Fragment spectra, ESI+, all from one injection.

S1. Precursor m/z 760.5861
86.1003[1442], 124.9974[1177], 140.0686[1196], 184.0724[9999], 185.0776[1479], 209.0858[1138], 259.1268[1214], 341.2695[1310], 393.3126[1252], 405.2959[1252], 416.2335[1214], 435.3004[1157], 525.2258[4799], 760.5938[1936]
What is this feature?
Assigned ions: 341.2695 C20H37O4+, 184.0724 C5H15NO4P+. Lipid: PC 34:1 (C42H82NO8P, [M+H]+). Retention 7.8 min.

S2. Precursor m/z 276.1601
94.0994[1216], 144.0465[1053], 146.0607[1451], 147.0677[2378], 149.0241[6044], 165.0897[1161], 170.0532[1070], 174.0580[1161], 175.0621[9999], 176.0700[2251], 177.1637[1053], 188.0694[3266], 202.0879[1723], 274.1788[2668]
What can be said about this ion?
Peaks explained: 188.0694 C11H10NO2+, 176.0700 C10H10NO2+, 149.0241 C8H5O3+. Likely formula C16H21NO3 ([M+H]+, ion C16H22NO3+). Retention 8.0 min.
Structure candidates for C16H21NO3 [M+H]+, most likely first: 0.08 3-hydroxy-2-(7-hydroxyheptyl)-1H-quinolin-4-one, OCCCCCCCc1nc2ccccc2c(O)c1O (in silico); 0.05 CCCC(O)CCCc1nc2ccccc2c(O)c1O (in silico); 0.87 something else

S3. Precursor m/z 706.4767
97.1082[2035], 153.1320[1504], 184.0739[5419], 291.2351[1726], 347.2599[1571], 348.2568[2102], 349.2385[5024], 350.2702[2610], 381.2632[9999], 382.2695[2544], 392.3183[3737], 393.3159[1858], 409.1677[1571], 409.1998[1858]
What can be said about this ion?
Lipid: PC O-32:7 (C40H68NO7P, [M+H]+). Retention 8.0 min.

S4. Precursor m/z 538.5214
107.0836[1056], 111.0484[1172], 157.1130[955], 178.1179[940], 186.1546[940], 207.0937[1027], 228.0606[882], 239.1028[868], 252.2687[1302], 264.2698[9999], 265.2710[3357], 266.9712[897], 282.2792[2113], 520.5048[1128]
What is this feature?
Assigned ions: 520.5048 C34H66NO2+, 282.2792 C18H36NO+, 264.2698 C18H34N+, 252.2687 C17H34N+. Cer 18:1;O2/16:0, C34H67NO3, [M+H]+; ceramide by its class-specific fragments. Retention 8.4 min.

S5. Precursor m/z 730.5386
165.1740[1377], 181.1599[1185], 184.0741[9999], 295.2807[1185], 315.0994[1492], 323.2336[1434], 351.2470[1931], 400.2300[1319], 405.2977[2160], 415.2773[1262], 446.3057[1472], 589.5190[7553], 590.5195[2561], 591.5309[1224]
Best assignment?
Main product ions: 589.5190 C38H69O4+, 446.3057 C23H45NO5P+, 405.2977 C25H41O4+, 323.2336 C16H36O4P+. The ion is C40H77NO8P+. Retention 8.5 min.

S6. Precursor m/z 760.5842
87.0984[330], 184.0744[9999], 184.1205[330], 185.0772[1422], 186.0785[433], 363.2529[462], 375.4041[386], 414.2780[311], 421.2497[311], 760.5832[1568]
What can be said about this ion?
phosphatidylcholine; PC 34:1; C42H82NO8P; [M+H]+. Only the total of carbons and double bonds is known. Retention 8.9 min.

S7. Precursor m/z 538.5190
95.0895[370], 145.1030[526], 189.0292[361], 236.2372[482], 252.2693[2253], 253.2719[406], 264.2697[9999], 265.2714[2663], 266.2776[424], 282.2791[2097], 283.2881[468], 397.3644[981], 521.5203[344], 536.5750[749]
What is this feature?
Fragments: 397.3644 C25H49O3+, 282.2791 C18H36NO+, 264.2697 C18H34N+, 252.2693 C17H34N+. Lipid: Cer 18:1;O2/16:0 (C34H67NO3, [M+H]+). Double-bond positions are not determined. Retention 8.9 min.

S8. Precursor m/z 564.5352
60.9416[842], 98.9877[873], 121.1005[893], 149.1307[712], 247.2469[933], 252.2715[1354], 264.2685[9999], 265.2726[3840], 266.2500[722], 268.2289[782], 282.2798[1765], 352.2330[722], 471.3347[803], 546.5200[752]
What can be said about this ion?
Head-group and chain ions give ceramide: Cer 18:1;O2/18:1, C36H69NO3, [M+H]+. Double-bond positions are not determined. Retention 9.2 min.

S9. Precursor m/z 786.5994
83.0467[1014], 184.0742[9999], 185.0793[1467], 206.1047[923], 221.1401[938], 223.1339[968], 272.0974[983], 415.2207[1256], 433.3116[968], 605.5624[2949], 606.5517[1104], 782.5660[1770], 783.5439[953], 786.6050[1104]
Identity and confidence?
PC 36:2, C44H84NO8P, [M+H]+; phosphatidylcholine by its class-specific fragments. Sum composition; the individual chains are not resolved. Retention 9.5 min.

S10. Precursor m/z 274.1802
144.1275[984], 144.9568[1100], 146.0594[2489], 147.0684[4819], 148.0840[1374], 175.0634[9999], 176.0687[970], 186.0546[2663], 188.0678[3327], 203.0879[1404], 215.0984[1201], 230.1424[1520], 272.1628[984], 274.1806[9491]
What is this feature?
Likely formula C17H23NO2 ([M+H]+, ion C17H24NO2+). Retention 10.2 min.

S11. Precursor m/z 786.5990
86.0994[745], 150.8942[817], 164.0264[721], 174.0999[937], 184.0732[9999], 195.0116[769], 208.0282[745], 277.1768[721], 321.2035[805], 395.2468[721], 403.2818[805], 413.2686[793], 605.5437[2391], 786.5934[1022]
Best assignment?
Main product ions: 321.2035 C19H29O4+, 184.0732 C5H15NO4P+. Lipid: PC 36:2 (C44H84NO8P, [M+H]+). Retention 10.2 min.

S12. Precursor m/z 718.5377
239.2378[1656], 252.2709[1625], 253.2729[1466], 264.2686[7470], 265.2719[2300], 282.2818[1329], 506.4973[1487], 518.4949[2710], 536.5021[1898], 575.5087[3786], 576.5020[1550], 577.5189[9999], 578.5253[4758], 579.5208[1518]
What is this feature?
Peaks explained: 577.5189 C37H69O4+, 536.5021 C34H66NO3+, 518.4949 C34H64NO2+, 264.2686 C18H34N+. Level 3: PE 34:1 | C39H76NO8P | [M+H]+. Only the total of carbons and double bonds is known. Retention 11.0 min.

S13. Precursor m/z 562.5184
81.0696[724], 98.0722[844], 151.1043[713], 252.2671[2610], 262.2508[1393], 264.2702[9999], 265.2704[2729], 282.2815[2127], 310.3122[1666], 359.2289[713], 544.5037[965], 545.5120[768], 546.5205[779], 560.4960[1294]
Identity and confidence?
Cer 18:1;O2/18:2, C36H67NO3, [M+H]+; ceramide by its class-specific fragments. Double-bond positions are not determined. Retention 12.0 min.

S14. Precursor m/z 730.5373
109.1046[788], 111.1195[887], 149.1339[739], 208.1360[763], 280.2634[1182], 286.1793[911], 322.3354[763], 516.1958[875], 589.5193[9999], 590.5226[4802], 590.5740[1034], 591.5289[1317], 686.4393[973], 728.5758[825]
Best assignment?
Peaks explained: 589.5193 C38H69O4+, 280.2634 C18H34NO+. Level 3: PE 35:2 | C40H76NO8P | [M+H]+. Retention 12.2 min.

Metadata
Sample origin: Pseudomonas aeruginosa
Mass spectrometer: maXis
Strain: PAO1
Treatment: no bicarbonate (control)
Data set: Bicarbonate and Pseudomonas 3D
Repository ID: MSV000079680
